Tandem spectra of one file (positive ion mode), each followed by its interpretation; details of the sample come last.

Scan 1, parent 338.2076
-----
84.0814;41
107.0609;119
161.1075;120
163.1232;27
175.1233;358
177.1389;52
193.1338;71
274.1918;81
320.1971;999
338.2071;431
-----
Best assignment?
Ion C17H28N3O4+, likely [M+H]+ of C17H27N3O4; structure open. Class: Carboxylic acids and derivatives. Confidence 0.86. RT 3.9 min.
Peaks:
- 338.2071 C17H28N3O4+ precursor
- 320.1971 C17H26N3O3+ (loss of H2O)
- 274.1918 C16H24N3O+ (loss of CH2O2 + H2O)
- 193.1338 C11H17N2O+
- 177.1389 C11H17N2+
- 175.1233 C11H15N2+
- 161.1075 C10H13N2+
- 107.0609 C6H7N2+
- 84.0814 C5H10N+

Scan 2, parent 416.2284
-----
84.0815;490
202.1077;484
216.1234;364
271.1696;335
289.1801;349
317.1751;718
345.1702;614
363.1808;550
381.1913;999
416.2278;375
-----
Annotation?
The ion is C20H34NO8+. Confidence 0.99. RT 3.6 min.
Peaks:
- 416.2278 C20H34NO8+ precursor
- 381.1913 C20H29O7+ (loss of H2O + NH3)
- 363.1808 C20H27O6+ (loss of 2 H2O + NH3)
- 345.1702 C20H25O5+ (loss of H9NO3)
- 317.1751 C19H25O4+ (loss of CH9NO4)
- 289.1801 C18H25O3+
- 271.1696 C18H23O2+
- 216.1234 C10H18NO4+
- 202.1077 C9H16NO4+

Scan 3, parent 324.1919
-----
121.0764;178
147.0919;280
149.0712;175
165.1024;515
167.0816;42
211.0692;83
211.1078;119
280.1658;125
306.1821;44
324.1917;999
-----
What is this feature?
Ion C16H26N3O4+, likely [M+H]+ of C16H25N3O4; structure open. Confidence 0.80. RT 3.1 min.
Peaks:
- 324.1917 C16H26N3O4+ precursor
- 306.1821 C16H24N3O3+ (loss of H2O)
- 280.1658 C14H22N3O3+ (loss of C2H4O)
- 211.1078 C10H15N2O3+
- 167.0816 C8H11N2O2+
- 165.1024 C9H13N2O+
- 149.0712 C8H9N2O+
- 147.0919 C9H11N2+
- 121.0764 C7H9N2+

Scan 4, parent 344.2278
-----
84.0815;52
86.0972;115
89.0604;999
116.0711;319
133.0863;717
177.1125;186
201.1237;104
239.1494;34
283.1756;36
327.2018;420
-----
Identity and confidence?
The ion is C14H34NO8+. Class: Organooxygen compounds. Confidence 1.00. RT 3.1 min.
Peaks:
- 327.2018 C14H31O8+ (loss of NH3)
- 177.1125 C8H17O4+
- 133.0863 C6H13O3+
- 89.0604 C4H9O2+

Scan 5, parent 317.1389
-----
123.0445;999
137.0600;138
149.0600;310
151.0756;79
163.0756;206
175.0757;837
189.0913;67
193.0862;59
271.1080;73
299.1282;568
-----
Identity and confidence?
The ion is C18H21O5+. Confidence 1.00. RT 3.6 min.
Peaks:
- 299.1282 C18H19O4+ (loss of H2O)
- 193.0862 C11H13O3+
- 189.0913 C12H13O2+
- 175.0757 C11H11O2+
- 163.0756 C10H11O2+
- 151.0756 C9H11O2+
- 149.0600 C9H9O2+
- 137.0600 C8H9O2+
- 123.0445 C7H7O2+

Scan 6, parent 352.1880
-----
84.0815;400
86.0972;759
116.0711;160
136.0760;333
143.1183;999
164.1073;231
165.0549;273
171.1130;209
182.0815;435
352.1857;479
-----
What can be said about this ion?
Ion C17H26N3O5+, likely [M+H]+ of C17H25N3O5; structure open. Confidence 0.95. RT 3.1 min.
Peaks:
- 352.1857 C17H26N3O5+ precursor
- 182.0815 C9H12NO3+
- 171.1130 C8H15N2O2+
- 165.0549 C9H9O3+
- 164.1073 C10H14NO+
- 143.1183 C7H15N2O+
- 136.0760 C8H10NO+
- 116.0711 C5H10NO2+
- 86.0972 C5H12N+
- 84.0815 C5H10N+

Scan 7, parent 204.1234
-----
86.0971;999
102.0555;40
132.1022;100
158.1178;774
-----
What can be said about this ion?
The ion is C9H18NO4+. Class: Carboxylic acids and derivatives. Confidence 1.00. RT 3.6 min.
Peaks:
- 158.1178 C8H16NO2+ (loss of CH2O2)
- 132.1022 C6H14NO2+ (loss of C3H4O2)
- 102.0555 C4H8NO2+
- 86.0971 C5H12N+

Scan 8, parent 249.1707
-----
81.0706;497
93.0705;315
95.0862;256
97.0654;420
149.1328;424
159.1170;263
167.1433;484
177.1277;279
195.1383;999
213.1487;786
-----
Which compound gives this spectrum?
Ion C12H25O5+, likely [M+H]+ of C12H24O5; structure open. Confidence 0.98. RT 3.9 min.
Chance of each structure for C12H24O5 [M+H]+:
- 0.09 O=C(O)CCCCCCCCC(O)C(O)CO (in silico)
- 0.03 O=C(O)CCCCCCCC(O)C(O)CCO (in silico)
- 0.88 other
Peaks:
- 213.1487 C12H21O3+ (loss of 2 H2O)
- 195.1383 C12H19O2+ (loss of 3 H2O)
- 177.1277 C12H17O+ (loss of H8O4)
- 167.1433 C11H19O+ (loss of CH6O4)
- 159.1170 C12H15+ (loss of H10O5)
- 149.1328 C11H17+
- 97.0654 C6H9O+
- 95.0862 C7H11+
- 93.0705 C7H9+
- 81.0706 C6H9+

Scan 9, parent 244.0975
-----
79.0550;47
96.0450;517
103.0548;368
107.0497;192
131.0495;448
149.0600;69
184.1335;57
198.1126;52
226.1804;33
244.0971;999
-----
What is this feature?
The ion is C14H14NO3+. Confidence 0.94. RT 3.2 min.
Chance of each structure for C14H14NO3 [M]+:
- 0.30 2-(3-hydroxypyridin-1-ium-1-yl)-3-phenylpropanoate, O=C(O)C(Cc1ccccc1)[n+]1cccc(O)c1
- 0.70 other
Peaks:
- 244.0971 C14H14NO3+ precursor
- 149.0600 C9H9O2+ (loss of C5H5NO)
- 131.0495 C9H7O+
- 107.0497 C7H7O+
- 103.0548 C8H7+
- 96.0450 C5H6NO+
- 79.0550 C6H7+

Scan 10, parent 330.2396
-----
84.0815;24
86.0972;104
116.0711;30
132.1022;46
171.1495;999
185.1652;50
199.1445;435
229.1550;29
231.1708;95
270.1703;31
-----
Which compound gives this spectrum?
Ion C16H32N3O4+, likely [M+H]+ of C16H31N3O4; structure open. Confidence 0.99. RT 3.5 min.
Chance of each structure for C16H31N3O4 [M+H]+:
- 0.25 Val-Val-Ile, CCC(C)C(NC(=O)C(NC(=O)C(N)C(C)C)C(C)C)C(=O)O
- 0.16 Val-Val-Leu, CC(C)CC(NC(=O)C(NC(=O)C(N)C(C)C)C(C)C)C(=O)O
- 0.59 other
Peaks:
- 231.1708 C11H23N2O3+ (loss of C5H9NO)
- 199.1445 C10H19N2O2+
- 185.1652 C10H21N2O+
- 171.1495 C9H19N2O+
- 132.1022 C6H14NO2+
- 86.0972 C5H12N+

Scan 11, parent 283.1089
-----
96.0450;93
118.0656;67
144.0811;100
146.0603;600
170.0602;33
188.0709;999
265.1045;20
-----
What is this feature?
The ion is C16H15N2O3+. Confidence 0.94. RT 3.2 min.
Chance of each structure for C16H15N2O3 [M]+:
- 0.23 O=C(O)C(Cc1c[nH]c2ccccc12)[n+]1cccc(O)c1 (in silico)
- 0.77 other
Peaks:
- 188.0709 C11H10NO2+ (loss of C5H5NO)
- 146.0603 C9H8NO+
- 144.0811 C10H10N+
- 118.0656 C8H8N+
- 96.0450 C5H6NO+

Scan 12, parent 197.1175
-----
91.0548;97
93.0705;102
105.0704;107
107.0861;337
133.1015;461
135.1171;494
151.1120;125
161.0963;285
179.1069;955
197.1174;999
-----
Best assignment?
[M+H]+, C11H16O3, CC1(C)CC(O)CC2(C)OC(=O)C=C12, Loliolide [level 2] A positional isomer or stereoisomer could give the same spectrum. Compound class: Organoheterocyclic compounds / Benzofurans. RT 4.1 min.
Peaks:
- 197.1174 C11H17O3+ precursor
- 179.1069 C11H15O2+ (loss of H2O)
- 161.0963 C11H13O+ (loss of 2 H2O)
- 151.1120 C10H15O+ (loss of CH2O2)
- 135.1171 C10H15+ (loss of CH2O3)
- 133.1015 C10H13+ (loss of CH2O2 + H2O)
- 107.0861 C8H11+ (loss of C3H6O3)
- 105.0704 C8H9+ (loss of C3H8O3)
- 93.0705 C7H9+
- 91.0548 C7H7+

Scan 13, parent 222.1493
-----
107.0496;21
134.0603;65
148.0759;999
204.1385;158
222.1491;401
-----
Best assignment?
The ion is C13H20NO2+. Confidence 0.99. RT 3.7 min.
Peaks:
- 222.1491 C13H20NO2+ precursor
- 204.1385 C13H18NO+ (loss of H2O)
- 148.0759 C9H10NO+ (loss of C4H10O)
- 134.0603 C8H8NO+ (loss of C5H12O)

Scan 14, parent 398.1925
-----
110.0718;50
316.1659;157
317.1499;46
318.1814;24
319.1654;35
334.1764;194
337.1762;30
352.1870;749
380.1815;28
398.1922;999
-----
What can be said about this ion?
Tentative composition C18H28N3O7+. Confidence 0.64. RT 3.2 min.
Peaks:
- 398.1922 C18H28N3O7+ precursor
- 352.1870 C17H26N3O5+ (loss of CH2O2)
- 337.1762 C17H25N2O5+ (loss of CH3NO2)
- 334.1764 C17H24N3O4+ (loss of CH2O2 + H2O)
- 319.1654 C17H23N2O4+ (loss of CH5NO3)
- 317.1499 C17H21N2O4+ (loss of CH7NO3)
- 316.1659 C17H22N3O3+ (loss of CH6O4)
- 110.0718 C5H8N3+

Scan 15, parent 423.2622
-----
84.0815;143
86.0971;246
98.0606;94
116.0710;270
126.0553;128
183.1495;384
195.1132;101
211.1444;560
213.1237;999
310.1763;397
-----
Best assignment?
Ion C21H35N4O5+, likely [M+H]+ of C21H34N4O5; structure open. Class: Polypeptides. Confidence 0.98. RT 3.8 min.
Chance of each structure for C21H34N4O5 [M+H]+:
- 0.12 CC(C)CC(N)C(=O)N1CCCC1C(=O)N1CCCC1C(=O)N1CCCC1C(=O)O (in silico)
- 0.09 CCC(C)C(N)C(=O)N1CCCC1C(=O)N1CCCC1C(=O)N1CCCC1C(=O)O (in silico)
- 0.79 other
Peaks:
- 310.1763 C15H24N3O4+
- 213.1237 C10H17N2O3+
- 211.1444 C11H19N2O2+
- 195.1132 C10H15N2O2+
- 183.1495 C10H19N2O+
- 126.0553 C6H8NO2+
- 116.0710 C5H10NO2+
- 98.0606 C5H8NO+
- 86.0971 C5H12N+
- 84.0815 C5H10N+

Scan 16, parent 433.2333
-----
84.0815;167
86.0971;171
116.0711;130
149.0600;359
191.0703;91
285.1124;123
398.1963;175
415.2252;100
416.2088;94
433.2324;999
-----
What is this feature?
Formula only (level 4): C23H32N2O6, [M+H]+. RT 3.3 min.
Peaks:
- 433.2324 C23H33N2O6+ precursor
- 416.2088 C23H30NO6+ (loss of NH3)
- 415.2252 C23H31N2O5+ (loss of H2O)
- 398.1963 C23H28NO5+ (loss of H2O + NH3)
- 285.1124 C17H17O4+
- 191.0703 C11H11O3+
- 149.0600 C9H9O2+
- 116.0711 C5H10NO2+
- 86.0971 C5H12N+
- 84.0815 C5H10N+

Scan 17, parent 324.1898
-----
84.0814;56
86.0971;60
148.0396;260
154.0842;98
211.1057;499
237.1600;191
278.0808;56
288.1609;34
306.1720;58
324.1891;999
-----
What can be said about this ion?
Ion C14H27N3NaO4+, likely [M+Na]+ of C14H27N3O4; structure open. Confidence 0.94. RT 3.7 min.
Peaks:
- 324.1891 C14H27N3NaO4+ precursor
- 237.1600 C13H21N2O2+ (loss of CH6NNaO2)
- 211.1057 C8H16N2NaO3+
- 154.0842 C6H13NNaO2+
- 148.0396 C8H6NO2+
- 86.0971 C5H12N+
- 84.0814 C5H10N+

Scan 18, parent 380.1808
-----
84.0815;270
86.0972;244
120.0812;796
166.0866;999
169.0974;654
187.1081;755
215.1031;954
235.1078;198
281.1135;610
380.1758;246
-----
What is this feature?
Ion C18H26N3O6+, likely [M+H]+ of C18H25N3O6; structure open. Confidence 0.98. RT 3.5 min.
Chance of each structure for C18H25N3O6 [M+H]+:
- 0.43 Val-Asp-Phe, CC(C)C(N)C(=O)NC(CC(=O)O)C(=O)NC(Cc1ccccc1)C(=O)O
- 0.57 other
Peaks:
- 281.1135 C13H17N2O5+ (loss of C5H9NO)
- 235.1078 C12H15N2O3+
- 215.1031 C9H15N2O4+
- 187.1081 C8H15N2O3+
- 169.0974 C8H13N2O2+
- 166.0866 C9H12NO2+
- 120.0812 C8H10N+
- 86.0972 C5H12N+
- 84.0815 C5H10N+

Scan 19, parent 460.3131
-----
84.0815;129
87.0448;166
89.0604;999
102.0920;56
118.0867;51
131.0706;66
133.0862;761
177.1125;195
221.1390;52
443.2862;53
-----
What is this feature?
Ion C20H46NO10+, likely [M+NH4]+ of C20H42O10; structure open. Class: Organooxygen compounds. Confidence 0.94. RT 4.2 min.
Chance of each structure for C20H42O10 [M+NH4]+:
- 0.48 OCCOCCOCCOCCOCCCCOCCOCCOCCOCCO
- 0.08 PEG-10EO, CCOCCOCCOCCOCCOCCOCCOCCOCCOCCO
- 0.44 other
Peaks:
- 443.2862 C20H43O10+ (loss of NH3)
- 221.1390 C10H21O5+
- 177.1125 C8H17O4+
- 133.0862 C6H13O3+
- 131.0706 C6H11O3+
- 89.0604 C4H9O2+
- 87.0448 C4H7O2+

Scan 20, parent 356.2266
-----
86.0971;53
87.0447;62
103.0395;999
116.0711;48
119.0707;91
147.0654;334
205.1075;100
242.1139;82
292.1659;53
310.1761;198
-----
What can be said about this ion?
Ion C15H34NO8+, likely [M+NH4]+ of C15H30O8; structure open. Confidence 0.92. RT 4.2 min.
Peaks:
- 147.0654 C6H11O4+
- 119.0707 C5H11O3+
- 103.0395 C4H7O3+
- 87.0447 C4H7O2+

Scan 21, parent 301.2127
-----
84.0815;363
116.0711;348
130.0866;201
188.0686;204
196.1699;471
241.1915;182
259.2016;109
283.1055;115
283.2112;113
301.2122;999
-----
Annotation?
Ion C15H29N2O4+, likely [M+H]+ of C15H28N2O4; structure open. Confidence 0.95. RT 3.4 min.
Chance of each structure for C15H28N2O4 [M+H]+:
- 0.15 CCCCCCC(=O)NCCCCC(NC(C)=O)C(=O)O (in silico)
- 0.03 CC(=O)CCCCCNCCCCC(NC(C)=O)C(=O)O (in silico)
- 0.82 other
Peaks:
- 301.2122 C15H29N2O4+ precursor
- 259.2016 C13H27N2O3+ (loss of C2H2O)
- 241.1915 C13H25N2O2+ (loss of C2H4O2)
- 196.1699 C12H22NO+
- 130.0866 C6H12NO2+
- 116.0711 C5H10NO2+
- 84.0815 C5H10N+

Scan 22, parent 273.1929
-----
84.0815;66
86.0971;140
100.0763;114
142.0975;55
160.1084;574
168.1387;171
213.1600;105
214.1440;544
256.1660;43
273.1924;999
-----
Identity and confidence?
Ion C12H25N4O3+, likely [M+H]+ of C12H24N4O3; structure open. Confidence 0.94. RT 3.2 min.
Chance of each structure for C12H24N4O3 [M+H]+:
- 0.18 CCC(C)C(NC(=O)CCCCNC(=N)N)C(=O)O (in silico)
- 0.04 CC(C)CC(NC(=O)CCCCNC(=N)N)C(=O)O (in silico)
- 0.78 other
Peaks:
- 273.1924 C12H25N4O3+ precursor
- 256.1660 C12H22N3O3+ (loss of NH3)
- 214.1440 C11H20NO3+ (loss of CH5N3)
- 213.1600 C11H21N2O2+ (loss of CH4N2O)
- 168.1387 C10H18NO+
- 160.1084 C6H14N3O2+
- 142.0975 C6H12N3O+
- 100.0763 C5H10NO+
- 86.0971 C5H12N+
- 84.0815 C5H10N+

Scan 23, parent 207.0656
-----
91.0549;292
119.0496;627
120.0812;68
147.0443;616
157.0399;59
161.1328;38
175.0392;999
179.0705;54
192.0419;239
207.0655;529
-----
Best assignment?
The ion is C11H11O4+. Class: Cinnamic acids and derivatives. Confidence 1.00. RT 4.1 min.
Peaks:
- 207.0655 C11H11O4+ precursor
- 192.0419 C10H8O4+•
- 179.0705 C10H11O3+ (loss of CO)
- 175.0392 C10H7O3+ (loss of CH4O)
- 147.0443 C9H7O2+ (loss of C2H4O2)
- 119.0496 C8H7O+ (loss of C3H4O3)
- 91.0549 C7H7+

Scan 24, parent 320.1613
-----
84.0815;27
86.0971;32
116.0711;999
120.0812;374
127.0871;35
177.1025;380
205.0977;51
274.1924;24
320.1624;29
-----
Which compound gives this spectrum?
Ion C16H22N3O4+, likely [M+H]+ of C16H21N3O4; structure open. Class: Carboxylic acids and derivatives. Confidence 0.99. RT 3.2 min.
Chance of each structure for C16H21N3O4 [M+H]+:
- 0.46 Gly-Phe-Pro, NCC(=O)NC(Cc1ccccc1)C(=O)N1CCCC1C(=O)O
- 0.09 Phe-Gly-Pro, NC(Cc1ccccc1)C(=O)NCC(=O)N1CCCC1C(=O)O
- 0.45 other
Peaks:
- 320.1624 C16H22N3O4+ precursor
- 205.0977 C11H13N2O2+
- 177.1025 C10H13N2O+
- 120.0812 C8H10N+
- 116.0711 C5H10NO2+

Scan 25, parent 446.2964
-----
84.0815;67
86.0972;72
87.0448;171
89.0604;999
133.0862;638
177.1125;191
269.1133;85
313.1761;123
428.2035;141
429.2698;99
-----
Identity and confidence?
Ion C19H44NO10+, likely [M+NH4]+ of C19H40O10; structure open. Class: Organooxygen compounds. Confidence 0.94. RT 3.9 min.
Chance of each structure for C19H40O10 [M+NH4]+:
- 0.27 CC(O)COCCOCCOCCOCCOCCOCCOCCOCCO
- 0.09 CC(CO)OCCOCCOCCOCCOCCOCCOCCOCCO (in silico)
- 0.07 nonaethylene glycol monomethyl ether, COCCOCCOCCOCCOCCOCCOCCOCCOCCO
- 0.04 OCCCOCCOCCOCCOCCOCCOCCOCCOCCO (in silico)
- 0.53 other
Peaks:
- 429.2698 C19H41O10+ (loss of NH3)
- 177.1125 C8H17O4+
- 133.0862 C6H13O3+
- 89.0604 C4H9O2+
- 87.0448 C4H7O2+

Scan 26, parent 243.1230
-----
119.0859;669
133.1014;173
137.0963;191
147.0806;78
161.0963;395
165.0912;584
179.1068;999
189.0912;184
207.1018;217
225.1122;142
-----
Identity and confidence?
Ion C12H19O5+, likely [M+H]+ of C12H18O5; structure open. Confidence 0.89. RT 3.8 min.
Peaks:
- 225.1122 C12H17O4+ (loss of H2O)
- 207.1018 C12H15O3+ (loss of 2 H2O)
- 189.0912 C12H13O2+ (loss of 3 H2O)
- 179.1068 C11H15O2+ (loss of CH2O2 + H2O)
- 165.0912 C10H13O2+ (loss of C2H6O3)
- 161.0963 C11H13O+ (loss of CH6O4)
- 147.0806 C10H11O+ (loss of C2H8O4)
- 137.0963 C9H13O+
- 133.1014 C10H13+
- 119.0859 C9H11+

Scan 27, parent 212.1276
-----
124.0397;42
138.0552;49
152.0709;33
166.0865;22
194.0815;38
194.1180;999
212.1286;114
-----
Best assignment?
Ion C11H18NO3+, likely [M+H]+ of C11H17NO3; structure open. Confidence 0.96. RT 3.1 min.
Chance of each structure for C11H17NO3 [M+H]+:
- 0.16 isoproterenol, CC(C)NCC(O)c1ccc(O)c(O)c1
- 0.84 other
Peaks:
- 212.1286 C11H18NO3+ precursor
- 194.1180 C11H16NO2+ (loss of H2O)
- 138.0552 C7H8NO2+ (loss of C4H10O)
- 124.0397 C6H6NO2+ (loss of C5H12O)

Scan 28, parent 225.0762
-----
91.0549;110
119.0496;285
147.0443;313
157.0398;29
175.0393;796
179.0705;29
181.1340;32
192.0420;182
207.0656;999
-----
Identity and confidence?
Level 2: Sinapic acid | C11H12O5 | [M+H]+ | COc1cc(C=CC(=O)O)cc(OC)c1O A positional isomer or stereoisomer could give the same spectrum. RT 4.1 min.
Peaks:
- 207.0656 C11H11O4+ (loss of H2O)
- 192.0420 C10H8O4+•
- 179.0705 C10H11O3+ (loss of CH2O2)
- 175.0393 C10H7O3+ (loss of CH6O2)
- 147.0443 C9H7O2+ coumaroyl acylium
- 119.0496 C8H7O+
- 91.0549 C7H7+ benzyl/tropylium

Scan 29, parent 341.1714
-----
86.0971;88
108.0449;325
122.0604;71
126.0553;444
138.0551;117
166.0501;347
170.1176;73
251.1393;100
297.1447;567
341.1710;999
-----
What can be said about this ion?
Tentative composition C16H25N2O6+. May be an in-source fragment. Confidence 0.84. RT 3.1 min.
Peaks:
- 341.1710 C16H25N2O6+ precursor
- 297.1447 C14H21N2O5+ (loss of C2H4O)
- 251.1393 C13H19N2O3+ (loss of C3H6O3)
- 170.1176 C9H16NO2+
- 166.0501 C8H8NO3+
- 138.0551 C7H8NO2+
- 126.0553 C6H8NO2+
- 122.0604 C7H8NO+
- 108.0449 C6H6NO+
- 86.0971 C5H12N+

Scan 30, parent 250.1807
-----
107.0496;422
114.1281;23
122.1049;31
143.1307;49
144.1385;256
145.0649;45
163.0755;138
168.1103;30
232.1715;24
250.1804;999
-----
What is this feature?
Ion C15H24NO2+, likely [M+H]+ of C15H23NO2; structure open. Confidence 0.92. RT 3.7 min.
Peaks:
- 250.1804 C15H24NO2+ precursor
- 163.0755 C10H11O2+ (loss of C5H13N)
- 144.1385 C8H18NO+
- 114.1281 C7H16N+
- 107.0496 C7H7O+

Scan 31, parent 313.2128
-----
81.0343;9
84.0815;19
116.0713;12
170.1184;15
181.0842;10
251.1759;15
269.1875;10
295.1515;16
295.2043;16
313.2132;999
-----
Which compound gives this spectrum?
The ion is C16H29N2O4+. Confidence 0.99. RT 3.7 min.
Peaks:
- 313.2132 C16H29N2O4+ precursor
- 269.1875 C14H25N2O3+ (loss of C2H4O)
- 251.1759 C14H23N2O2+ (loss of C2H6O2)
- 170.1184 C9H16NO2+
- 116.0713 C5H10NO2+
- 84.0815 C5H10N+
- 81.0343 C5H5O+

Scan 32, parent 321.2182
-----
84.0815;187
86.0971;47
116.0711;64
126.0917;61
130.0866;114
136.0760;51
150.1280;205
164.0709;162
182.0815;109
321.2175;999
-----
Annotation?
Ion C18H29N2O3+, likely [M+H]+ of C18H28N2O3; structure open. Class: Carboxylic acids and derivatives. Confidence 0.97. RT 3.7 min.
Peaks:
- 321.2175 C18H29N2O3+ precursor
- 182.0815 C9H12NO3+
- 164.0709 C9H10NO2+
- 150.1280 C10H16N+
- 136.0760 C8H10NO+
- 130.0866 C6H12NO2+
- 126.0917 C7H12NO+
- 116.0711 C5H10NO2+
- 86.0971 C5H12N+
- 84.0815 C5H10N+

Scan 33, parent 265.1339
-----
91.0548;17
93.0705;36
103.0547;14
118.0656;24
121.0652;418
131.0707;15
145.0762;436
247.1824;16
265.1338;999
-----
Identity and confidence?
Ion C17H17N2O+, likely [M+H]+ of C17H16N2O; structure open. Confidence 0.91. RT 4.2 min.
Chance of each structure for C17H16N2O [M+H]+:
- 0.13 Oc1ccc(CCN=Cc2c[nH]c3ccccc23)cc1 (in silico)
- 0.87 other
Peaks:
- 265.1338 C17H17N2O+ precursor
- 145.0762 C9H9N2+
- 121.0652 C8H9O+
- 118.0656 C8H8N+
- 93.0705 C7H9+

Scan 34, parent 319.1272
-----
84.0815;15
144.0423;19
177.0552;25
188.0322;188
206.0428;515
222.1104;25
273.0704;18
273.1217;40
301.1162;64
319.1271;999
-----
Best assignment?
Ion C14H20N2NaO5+, likely [M+Na]+ of C14H20N2O5; structure open. Class: Carboxylic acids and derivatives. Confidence 0.95. RT 4.1 min.
Chance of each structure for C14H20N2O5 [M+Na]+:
- 0.06 CCC(C)C(NC(=O)CCCN1C(=O)C=CC1=O)C(=O)O (in silico)
- 0.05 CC(C)CC(NC(=O)CCCN1C(=O)C=CC1=O)C(=O)O (in silico)
- 0.89 other
Peaks:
- 319.1271 C14H20N2NaO5+ precursor
- 301.1162 C14H18N2NaO4+ (loss of H2O)
- 273.1217 C13H18N2NaO3+ (loss of CH2O2)
- 222.1104 C10H17NNaO3+ (loss of C4H3NO2)
- 206.0428 C8H9NNaO4+
- 188.0322 C8H7NNaO3+
- 177.0552 C10H9O3+

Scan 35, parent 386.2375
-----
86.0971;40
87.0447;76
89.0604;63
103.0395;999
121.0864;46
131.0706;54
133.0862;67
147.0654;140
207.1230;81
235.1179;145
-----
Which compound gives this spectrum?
Ion C16H36NO9+, likely [M+NH4]+ of C16H32O9; structure open. Class: Carboxylic acids and derivatives. Confidence 0.94. RT 3.9 min.
Peaks:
- 207.1230 C9H19O5+
- 147.0654 C6H11O4+
- 133.0862 C6H13O3+
- 131.0706 C6H11O3+
- 121.0864 C5H13O3+
- 103.0395 C4H7O3+
- 89.0604 C4H9O2+
- 87.0447 C4H7O2+

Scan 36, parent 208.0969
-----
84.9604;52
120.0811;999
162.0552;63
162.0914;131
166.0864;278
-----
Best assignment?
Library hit: N-acetylphenylalanine; C11H13NO3; [M+H]+; CC(=O)NC(Cc1ccccc1)C(=O)O. RT 3.8 min.
Peaks:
- 166.0864 C9H12NO2+ (loss of C2H2O)
- 162.0914 C10H12NO+ (loss of CH2O2)
- 120.0811 C8H10N+ phenylalanine immonium

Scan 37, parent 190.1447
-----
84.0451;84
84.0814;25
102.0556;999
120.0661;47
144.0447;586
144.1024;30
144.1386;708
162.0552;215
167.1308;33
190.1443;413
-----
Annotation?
Ion C9H20NO3+, likely [M+H]+ of C9H19NO3; structure open. Confidence 0.97. RT 3.2 min.
Peaks:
- 190.1443 C9H20NO3+ precursor
- 144.1386 C8H18NO+ (loss of CH2O2)
- 120.0661 C4H10NO3+ (loss of C5H10)
- 102.0556 C4H8NO2+ (loss of C5H12O)
- 84.0451 C4H6NO+

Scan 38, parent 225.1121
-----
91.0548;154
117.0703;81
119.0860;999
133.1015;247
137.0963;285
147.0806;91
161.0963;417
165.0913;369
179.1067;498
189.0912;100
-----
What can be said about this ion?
Ion C12H17O4+, likely [M+H]+ of C12H16O4; structure open. Confidence 0.72. RT 3.8 min.
Peaks:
- 189.0912 C12H13O2+ (loss of 2 H2O)
- 179.1067 C11H15O2+ (loss of CH2O2)
- 165.0913 C10H13O2+ (loss of C2H4O2)
- 161.0963 C11H13O+ (loss of CH2O2 + H2O)
- 147.0806 C10H11O+ (loss of C2H6O3)
- 137.0963 C9H13O+ (loss of C3H4O3)
- 133.1015 C10H13+ (loss of C2H4O4)
- 119.0860 C9H11+
- 117.0703 C9H9+
- 91.0548 C7H7+

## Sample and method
Sample origin: Mus musculus
MS platform: Q Exactive
Study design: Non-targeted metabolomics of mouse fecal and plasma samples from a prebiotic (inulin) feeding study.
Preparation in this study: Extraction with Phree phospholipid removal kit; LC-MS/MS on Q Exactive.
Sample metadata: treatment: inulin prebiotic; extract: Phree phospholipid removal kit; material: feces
Dataset: Plasma and Fecal Samples
Accession: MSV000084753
